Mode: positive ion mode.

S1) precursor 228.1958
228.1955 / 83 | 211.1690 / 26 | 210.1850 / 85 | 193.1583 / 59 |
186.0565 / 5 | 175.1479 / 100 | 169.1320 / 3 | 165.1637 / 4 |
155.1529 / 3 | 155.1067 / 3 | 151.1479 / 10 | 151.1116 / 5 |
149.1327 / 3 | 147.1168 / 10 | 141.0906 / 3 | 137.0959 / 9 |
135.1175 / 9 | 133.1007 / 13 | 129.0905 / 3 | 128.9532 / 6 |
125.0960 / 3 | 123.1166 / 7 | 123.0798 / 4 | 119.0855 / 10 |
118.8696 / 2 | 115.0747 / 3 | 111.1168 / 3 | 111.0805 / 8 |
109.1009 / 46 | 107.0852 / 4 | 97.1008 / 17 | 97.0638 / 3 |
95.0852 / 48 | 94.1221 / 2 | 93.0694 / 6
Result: Composition C13H26NO2+; not identified further. Likely class: Fatty Acyls. RT 201 s.
Peak assignments: 93.0694 C7H9+ (loss of C6H17NO2); 95.0852 C7H11+ (loss of C6H15NO2); 97.1008 C7H13+ (loss of C6H13NO2); 107.0852 C8H11+ (loss of C5H15NO2); 109.1009 C8H13+ (loss of C5H13NO2); 111.0805 C7H11O+ (loss of C6H15NO); 119.0855 C9H11+ (loss of C4H15NO2); 123.1166 C9H15+ (loss of C4H11NO2); 133.1007 C10H13+ (loss of C3H13NO2); 135.1175 C10H15+ (loss of C3H11NO2); 147.1168 C11H15+ (loss of C2H11NO2); 151.1116 C10H15O+ (loss of C3H11NO); 151.1479 C11H19+ (loss of C2H7NO2); 175.1479 C13H19+ (loss of 2 H2O + NH3); 193.1583 C13H21O+ (loss of H2O + NH3); 210.1850 C13H24NO+ (loss of H2O); 211.1690 C13H23O2+ (loss of NH3); 228.1955 C13H26NO2+ (precursor)

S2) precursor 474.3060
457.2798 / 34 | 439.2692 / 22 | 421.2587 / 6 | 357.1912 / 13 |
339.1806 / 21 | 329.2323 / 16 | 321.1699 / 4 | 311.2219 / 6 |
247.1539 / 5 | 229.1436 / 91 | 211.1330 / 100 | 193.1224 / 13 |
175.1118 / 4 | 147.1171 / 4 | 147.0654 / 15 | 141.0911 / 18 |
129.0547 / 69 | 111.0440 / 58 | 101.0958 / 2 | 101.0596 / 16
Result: Composition C24H44NO8+; not identified further. RT 291 s.
Peak assignments: 101.0596 C5H9O2+; 111.0440 C6H7O2+; 129.0547 C6H9O3+; 141.0911 C8H13O2+; 147.0654 C6H11O4+; 175.1118 C12H15O+; 193.1224 C12H17O2+; 211.1330 C12H19O3+; 229.1436 C12H21O4+; 247.1539 C12H23O5+; 311.2219 C18H31O4+ (loss of C6H13NO4); 329.2323 C18H33O5+ (loss of C6H11NO3); 357.1912 C18H29O7+ (loss of C6H15NO); 421.2587 C24H37O6+ (loss of 2 H2O + NH3); 439.2692 C24H39O7+ (loss of H2O + NH3); 457.2798 C24H41O8+ (loss of NH3)

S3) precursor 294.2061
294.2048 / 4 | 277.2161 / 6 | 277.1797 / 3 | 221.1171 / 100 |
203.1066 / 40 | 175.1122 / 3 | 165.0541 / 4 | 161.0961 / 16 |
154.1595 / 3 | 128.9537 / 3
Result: Likely formula C17H24O3 ([M+NH4]+, ion C17H28NO3+). Likely class: Benzene and substituted derivatives. RT 316 s.
Peak assignments: 161.0961 C11H13O+ (loss of C6H15NO2); 221.1171 C13H17O3+ (loss of C4H11N); 294.2048 C17H28NO3+ (precursor)

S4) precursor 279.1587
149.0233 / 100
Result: Likely formula C16H22O4 ([M+H]+, ion C16H23O4+). Likely class: Benzene and substituted derivatives. RT 352 s.
Peak assignments: 149.0233 C8H5O3+ (loss of C8H18O)
Ranked candidates for C16H22O4 [M+H]+: Dibutyl phthalate, CCCCOC(=O)c1ccccc1C(=O)OCCCC, p=29%; Diisobutyl phthalate, CC(C)COC(=O)c1ccccc1C(=O)OCC(C)C, p=7%; Octyl hydrogen phthalate, CCCCCCCCOC(=O)c1ccccc1C(=O)O, p=6%; not listed, p=58%

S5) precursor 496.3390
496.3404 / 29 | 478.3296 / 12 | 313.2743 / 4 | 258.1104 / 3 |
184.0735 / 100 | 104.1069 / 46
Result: [M+H]+ of LPC 16:0, C24H50NO7P (rule-based lipid annotation). RT 451 s.
Peak assignments: 104.1069 C5H14NO+; 184.0735 C5H15NO4P+; 478.3296 C24H49NO6P+ (loss of H2O); 496.3404 C24H51NO7P+ (precursor)

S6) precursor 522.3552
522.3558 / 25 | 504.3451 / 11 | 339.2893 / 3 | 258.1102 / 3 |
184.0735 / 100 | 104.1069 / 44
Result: [M+H]+ of LPC 18:1, C26H52NO7P (rule-based lipid annotation). Double-bond position and branching are not determined. RT 466 s.
Peak assignments: 104.1069 C5H14NO+; 184.0735 C5H15NO4P+; 504.3451 C26H51NO6P+ (loss of H2O); 522.3558 C26H53NO7P+ (precursor)

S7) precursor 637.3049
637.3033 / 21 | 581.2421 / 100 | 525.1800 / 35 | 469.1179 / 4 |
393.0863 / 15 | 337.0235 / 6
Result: Ion C29H49O15+; neutral C29H48O15, RDBE 6; structure open. RT 511 s.
Peak assignments: 337.0235 C7H13O15+; 393.0863 C11H21O15+; 525.1800 C21H33O15+ (loss of C8H16); 581.2421 C25H41O15+ (loss of C4H8); 637.3033 C29H49O15+ (precursor)

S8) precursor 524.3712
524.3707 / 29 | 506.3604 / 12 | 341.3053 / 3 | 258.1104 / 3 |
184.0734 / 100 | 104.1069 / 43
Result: Lipid: LPC 18:0 (C26H54NO7P, [M+H]+). The spectrum gives chain length, not branching or attachment site. RT 543 s.
Peak assignments: 104.1069 C5H14NO+; 184.0734 C5H15NO4P+; 506.3604 C26H53NO6P+ (loss of H2O); 524.3707 C26H55NO7P+ (precursor)

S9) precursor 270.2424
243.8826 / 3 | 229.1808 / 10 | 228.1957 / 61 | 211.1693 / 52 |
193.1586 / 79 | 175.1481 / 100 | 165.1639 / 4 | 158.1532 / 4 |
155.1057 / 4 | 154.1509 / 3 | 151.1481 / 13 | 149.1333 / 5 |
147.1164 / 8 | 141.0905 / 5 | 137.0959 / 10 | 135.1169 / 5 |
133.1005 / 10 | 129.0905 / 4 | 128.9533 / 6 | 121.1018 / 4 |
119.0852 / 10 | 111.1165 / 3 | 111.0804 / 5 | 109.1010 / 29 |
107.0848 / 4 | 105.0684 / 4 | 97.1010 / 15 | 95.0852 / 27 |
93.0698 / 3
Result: Composition C16H32NO2+; not identified further. RT 589 s.
Peak assignments: 95.0852 C7H11+ (loss of C9H21NO2); 97.1010 C7H13+ (loss of C9H19NO2); 109.1010 C8H13+ (loss of C8H19NO2); 111.0804 C7H11O+ (loss of C9H21NO); 119.0852 C9H11+ (loss of C7H21NO2); 121.1018 C9H13+ (loss of C7H19NO2); 133.1005 C10H13+ (loss of C6H19NO2); 135.1169 C10H15+ (loss of C6H17NO2); 137.0959 C9H13O+ (loss of C7H19NO); 141.0905 C8H13O2+ (loss of C8H19N); 147.1164 C11H15+ (loss of C5H17NO2); 151.1481 C11H19+ (loss of C5H13NO2); 158.1532 C9H20NO+ (loss of C7H12O); 175.1481 C13H19+ (loss of C3H13NO2); 193.1586 C13H21O+ (loss of C3H11NO); 211.1693 C13H23O2+ (loss of C3H9N); 228.1957 C13H26NO2+ (loss of C3H6)

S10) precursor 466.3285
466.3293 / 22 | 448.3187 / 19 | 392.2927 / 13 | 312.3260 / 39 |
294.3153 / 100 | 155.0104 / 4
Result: Likely formula C23H48NO6P ([M+H]+, ion C23H49NO6P+). RT 609 s.
Peak assignments: 155.0104 C3H8O5P+; 294.3153 C20H40N+ (loss of C3H9O6P); 312.3260 C20H42NO+ (loss of C3H7O5P); 392.2927 C20H43NO4P+ (loss of C3H6O2); 448.3187 C23H47NO5P+ (loss of H2O); 466.3293 C23H49NO6P+ (precursor)

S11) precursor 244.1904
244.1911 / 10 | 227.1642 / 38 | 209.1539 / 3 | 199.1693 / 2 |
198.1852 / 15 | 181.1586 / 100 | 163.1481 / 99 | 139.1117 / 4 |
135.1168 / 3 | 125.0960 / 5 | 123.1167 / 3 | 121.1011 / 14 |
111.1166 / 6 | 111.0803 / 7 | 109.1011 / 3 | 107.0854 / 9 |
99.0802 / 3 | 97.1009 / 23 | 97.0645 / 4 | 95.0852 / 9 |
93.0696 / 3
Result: Composition C13H26NO3+; not identified further. RT 619 s.
Peak assignments: 95.0852 C7H11+ (loss of C6H15NO3); 97.0645 C6H9O+ (loss of C7H17NO2); 97.1009 C7H13+ (loss of C6H13NO3); 107.0854 C8H11+ (loss of C5H15NO3); 111.0803 C7H11O+ (loss of C6H15NO2); 111.1166 C8H15+ (loss of C5H11NO3); 121.1011 C9H13+ (loss of C4H13NO3); 125.0960 C8H13O+ (loss of C5H13NO2); 163.1481 C12H19+ (loss of CH7NO3); 181.1586 C12H21O+ (loss of CH5NO2); 198.1852 C12H24NO+ (loss of CH2O2); 227.1642 C13H23O3+ (loss of NH3); 244.1911 C13H26NO3+ (precursor)

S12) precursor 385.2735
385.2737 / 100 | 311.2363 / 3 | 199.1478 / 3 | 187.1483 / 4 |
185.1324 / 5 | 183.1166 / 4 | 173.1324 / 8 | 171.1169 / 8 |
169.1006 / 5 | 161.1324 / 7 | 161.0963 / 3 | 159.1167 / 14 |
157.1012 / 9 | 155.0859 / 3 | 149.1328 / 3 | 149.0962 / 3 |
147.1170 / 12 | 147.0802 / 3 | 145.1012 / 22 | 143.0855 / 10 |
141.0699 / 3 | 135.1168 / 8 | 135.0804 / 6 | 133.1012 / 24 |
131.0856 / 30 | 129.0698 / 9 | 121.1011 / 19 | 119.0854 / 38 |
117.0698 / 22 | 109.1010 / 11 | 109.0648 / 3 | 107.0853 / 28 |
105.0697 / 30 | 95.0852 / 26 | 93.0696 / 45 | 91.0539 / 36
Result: Composition C25H37O3+; not identified further. RT 715 s.
Peak assignments: 91.0539 C7H7+; 93.0696 C7H9+; 95.0852 C7H11+; 105.0697 C8H9+; 107.0853 C8H11+; 109.0648 C7H9O+; 109.1010 C8H13+; 117.0698 C9H9+; 119.0854 C9H11+; 121.1011 C9H13+; 129.0698 C10H9+; 131.0856 C10H11+; 133.1012 C10H13+; 135.0804 C9H11O+; 135.1168 C10H15+; 141.0699 C11H9+; 143.0855 C11H11+; 145.1012 C11H13+; 147.0802 C10H11O+; 147.1170 C11H15+; 149.0962 C10H13O+; 149.1328 C11H17+; 155.0859 C12H11+; 157.1012 C12H13+; 159.1167 C12H15+; 161.0963 C11H13O+; 161.1324 C12H17+; 169.1006 C13H13+; 171.1169 C13H15+; 173.1324 C13H17+; 183.1166 C14H15+; 185.1324 C14H17+; 187.1483 C14H19+ (loss of C11H18O3); 199.1478 C15H19+ (loss of C10H18O3); 311.2363 C22H31O+ (loss of C3H6O2); 385.2737 C25H37O3+ (precursor)

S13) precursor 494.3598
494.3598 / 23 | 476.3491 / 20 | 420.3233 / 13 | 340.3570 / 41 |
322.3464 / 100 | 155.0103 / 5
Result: [M+H]+ of LPE O-20:1, C25H52NO6P. RT 739 s.
Peak assignments: 155.0103 C3H8O5P+; 322.3464 C22H44N+ (loss of C3H9O6P); 340.3570 C22H46NO+ (loss of C3H7O5P); 420.3233 C22H47NO4P+ (loss of C3H6O2); 476.3491 C25H51NO5P+ (loss of H2O); 494.3598 C25H53NO6P+ (precursor)

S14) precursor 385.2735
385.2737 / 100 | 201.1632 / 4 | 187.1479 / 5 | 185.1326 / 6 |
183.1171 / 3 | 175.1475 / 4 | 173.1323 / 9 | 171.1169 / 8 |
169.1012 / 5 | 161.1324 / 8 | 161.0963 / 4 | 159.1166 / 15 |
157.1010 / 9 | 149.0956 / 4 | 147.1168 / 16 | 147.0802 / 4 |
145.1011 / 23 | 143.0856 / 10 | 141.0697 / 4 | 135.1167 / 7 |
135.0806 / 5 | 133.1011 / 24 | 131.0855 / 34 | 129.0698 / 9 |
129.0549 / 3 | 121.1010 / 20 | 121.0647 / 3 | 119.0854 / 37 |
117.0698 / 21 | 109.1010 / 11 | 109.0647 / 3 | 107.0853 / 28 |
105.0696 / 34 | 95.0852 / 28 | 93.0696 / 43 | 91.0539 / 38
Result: Composition C25H37O3+; not identified further. RT 781 s.
Peak assignments: 91.0539 C7H7+; 93.0696 C7H9+; 95.0852 C7H11+; 105.0696 C8H9+; 107.0853 C8H11+; 109.0647 C7H9O+; 109.1010 C8H13+; 117.0698 C9H9+; 119.0854 C9H11+; 121.0647 C8H9O+; 121.1010 C9H13+; 129.0549 C6H9O3+; 129.0698 C10H9+; 131.0855 C10H11+; 133.1011 C10H13+; 135.0806 C9H11O+; 135.1167 C10H15+; 141.0697 C11H9+; 143.0856 C11H11+; 145.1011 C11H13+; 147.0802 C10H11O+; 147.1168 C11H15+; 149.0956 C10H13O+; 157.1010 C12H13+; 159.1166 C12H15+; 161.0963 C11H13O+; 161.1324 C12H17+; 169.1012 C13H13+; 171.1169 C13H15+; 173.1323 C13H17+; 175.1475 C13H19+; 183.1171 C14H15+; 185.1326 C14H17+; 187.1479 C14H19+ (loss of C11H18O3); 201.1632 C15H21+ (loss of C10H16O3); 385.2737 C25H37O3+ (precursor)

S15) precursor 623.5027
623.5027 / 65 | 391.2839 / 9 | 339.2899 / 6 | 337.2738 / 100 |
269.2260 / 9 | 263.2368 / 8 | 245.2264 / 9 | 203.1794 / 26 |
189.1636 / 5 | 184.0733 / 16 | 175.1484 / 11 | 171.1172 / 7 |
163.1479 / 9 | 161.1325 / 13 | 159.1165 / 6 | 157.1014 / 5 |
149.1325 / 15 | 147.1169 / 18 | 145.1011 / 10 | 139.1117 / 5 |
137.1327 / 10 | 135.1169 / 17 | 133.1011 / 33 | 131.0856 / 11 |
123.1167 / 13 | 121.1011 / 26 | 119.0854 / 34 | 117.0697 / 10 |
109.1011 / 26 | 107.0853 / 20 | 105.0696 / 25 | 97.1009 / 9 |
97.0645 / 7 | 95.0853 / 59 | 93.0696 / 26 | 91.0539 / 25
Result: Likely formula C41H68O5 ([M+H-H2O]+, ion C41H67O4+). Likely class: Glycerolipids. RT 822 s.
Peak assignments: 91.0539 C7H7+; 93.0696 C7H9+; 95.0853 C7H11+; 97.0645 C6H9O+; 97.1009 C7H13+; 105.0696 C8H9+; 107.0853 C8H11+; 109.1011 C8H13+; 117.0697 C9H9+; 119.0854 C9H11+; 121.1011 C9H13+; 123.1167 C9H15+; 131.0856 C10H11+; 133.1011 C10H13+; 135.1169 C10H15+; 137.1327 C10H17+; 139.1117 C9H15O+; 145.1011 C11H13+; 147.1169 C11H15+; 149.1325 C11H17+; 157.1014 C12H13+; 159.1165 C12H15+; 161.1325 C12H17+; 163.1479 C12H19+; 171.1172 C13H15+; 175.1484 C13H19+; 184.0733 C9H12O4+•; 189.1636 C14H21+; 203.1794 C15H23+; 245.2264 C18H29+; 263.2368 C18H31O+; 269.2260 C20H29+; 337.2738 C21H37O3+; 339.2899 C21H39O3+; 391.2839 C24H39O4+; 623.5027 C41H67O4+ (precursor)

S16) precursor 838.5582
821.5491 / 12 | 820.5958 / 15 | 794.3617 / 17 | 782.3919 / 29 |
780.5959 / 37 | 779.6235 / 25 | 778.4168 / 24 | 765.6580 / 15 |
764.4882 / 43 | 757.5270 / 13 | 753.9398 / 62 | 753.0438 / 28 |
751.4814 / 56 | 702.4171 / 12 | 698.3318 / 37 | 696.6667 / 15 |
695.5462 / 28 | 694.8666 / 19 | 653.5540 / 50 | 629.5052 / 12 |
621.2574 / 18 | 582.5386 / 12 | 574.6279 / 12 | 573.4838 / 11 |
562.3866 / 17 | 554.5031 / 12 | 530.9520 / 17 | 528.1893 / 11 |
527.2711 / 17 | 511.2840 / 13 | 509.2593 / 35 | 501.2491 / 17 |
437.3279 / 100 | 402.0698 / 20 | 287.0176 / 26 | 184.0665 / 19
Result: Level 3: PS 40:5 | C46H80NO10P | [M+H]+. Only the total of carbons and double bonds is known. RT 832 s.
Peak assignments: 402.0698 C16H19O10P+•; 501.2491 C24H40NO8P+•; 554.5031 C38H66O2+•; 562.3866 C29H57NO7P+; 629.5052 C40H70O3P+; 764.4882 C42H71NO9P+ (loss of C4H10O)

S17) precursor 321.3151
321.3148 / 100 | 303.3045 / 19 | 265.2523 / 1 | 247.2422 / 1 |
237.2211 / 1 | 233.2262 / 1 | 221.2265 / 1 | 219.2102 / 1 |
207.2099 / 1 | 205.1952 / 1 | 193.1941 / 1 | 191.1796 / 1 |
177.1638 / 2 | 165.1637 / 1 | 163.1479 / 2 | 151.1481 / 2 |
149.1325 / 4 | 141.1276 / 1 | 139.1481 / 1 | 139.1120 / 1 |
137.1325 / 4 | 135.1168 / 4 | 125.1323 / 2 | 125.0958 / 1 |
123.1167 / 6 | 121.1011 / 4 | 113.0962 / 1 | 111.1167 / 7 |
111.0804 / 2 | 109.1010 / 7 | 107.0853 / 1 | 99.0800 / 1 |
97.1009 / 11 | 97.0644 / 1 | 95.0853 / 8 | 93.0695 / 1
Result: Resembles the [M+H-H2O]+ spectrum of Lactobacillic acid (CCCCCCC1CC1CCCCCCCCCC(=O)O, m/z 279.2682); the precursor differs by +C3H6. Ion formula C22H41O+. RT 835 s.
Peak assignments: 93.0695 C7H9+; 95.0853 C7H11+; 97.0644 C6H9O+; 97.1009 C7H13+; 99.0800 C6H11O+; 107.0853 C8H11+; 109.1010 C8H13+; 111.0804 C7H11O+; 111.1167 C8H15+; 113.0962 C7H13O+; 121.1011 C9H13+; 123.1167 C9H15+ (loss of C13H26O); 125.0958 C8H13O+ (loss of C14H28); 125.1323 C9H17+ (loss of C13H24O); 135.1168 C10H15+ (loss of C12H26O); 137.1325 C10H17+ (loss of C12H24O); 139.1120 C9H15O+ (loss of C13H26); 139.1481 C10H19+ (loss of C12H22O); 141.1276 C9H17O+ (loss of C13H24); 149.1325 C11H17+ (loss of C11H24O); 151.1481 C11H19+ (loss of C11H22O); 163.1479 C12H19+ (loss of C10H22O); 165.1637 C12H21+ (loss of C10H20O); 177.1638 C13H21+ (loss of C9H20O); 191.1796 C14H23+ (loss of C8H18O); 193.1941 C14H25+ (loss of C8H16O); 205.1952 C15H25+ (loss of C7H16O); 207.2099 C15H27+ (loss of C7H14O); 219.2102 C16H27+ (loss of C6H14O); 221.2265 C16H29+ (loss of C6H12O); 233.2262 C17H29+ (loss of C5H12O); 237.2211 C16H29O+ (loss of C6H12); 247.2422 C18H31+ (loss of C4H10O); 303.3045 C22H39+ (loss of H2O); 321.3148 C22H41O+ (precursor)

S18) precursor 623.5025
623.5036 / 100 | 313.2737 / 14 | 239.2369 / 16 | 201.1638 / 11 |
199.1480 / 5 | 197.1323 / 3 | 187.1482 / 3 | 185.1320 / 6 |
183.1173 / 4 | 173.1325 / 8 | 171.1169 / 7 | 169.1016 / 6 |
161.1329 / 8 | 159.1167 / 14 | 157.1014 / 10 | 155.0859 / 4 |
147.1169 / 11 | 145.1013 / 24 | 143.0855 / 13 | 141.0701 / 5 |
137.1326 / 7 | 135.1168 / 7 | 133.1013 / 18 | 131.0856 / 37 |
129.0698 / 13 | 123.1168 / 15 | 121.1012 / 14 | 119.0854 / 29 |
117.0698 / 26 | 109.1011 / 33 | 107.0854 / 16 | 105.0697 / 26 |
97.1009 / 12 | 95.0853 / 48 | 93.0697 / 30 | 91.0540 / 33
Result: Composition C41H67O4+; not identified further. RT 878 s.
Peak assignments: 91.0540 C7H7+; 93.0697 C7H9+; 95.0853 C7H11+; 97.1009 C7H13+; 105.0697 C8H9+; 107.0854 C8H11+; 109.1011 C8H13+; 117.0698 C9H9+; 119.0854 C9H11+; 121.1012 C9H13+; 123.1168 C9H15+; 129.0698 C10H9+; 131.0856 C10H11+; 133.1013 C10H13+; 135.1168 C10H15+; 137.1326 C10H17+; 141.0701 C11H9+; 143.0855 C11H11+; 145.1013 C11H13+; 147.1169 C11H15+; 155.0859 C12H11+; 157.1014 C12H13+; 159.1167 C12H15+; 161.1329 C12H17+; 169.1016 C13H13+; 171.1169 C13H15+; 173.1325 C13H17+; 183.1173 C14H15+; 185.1320 C14H17+; 187.1482 C14H19+; 197.1323 C15H17+; 199.1480 C15H19+; 201.1638 C15H21+; 239.2369 C16H31O+; 313.2737 C19H37O3+; 623.5036 C41H67O4+ (precursor)

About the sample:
Organism: Homo sapiens
Instrument: LTQ Orbitrap Velos
Treatment: mock infection
Method: positive ion mode lipidomics, LC-MS/MS
Material: cultured cells (lipid extract)
Strain: Huh7 cell line
Time: 48 h post infection
Study: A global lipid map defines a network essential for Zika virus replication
Keywords: lipidomics, Zika virus
Repository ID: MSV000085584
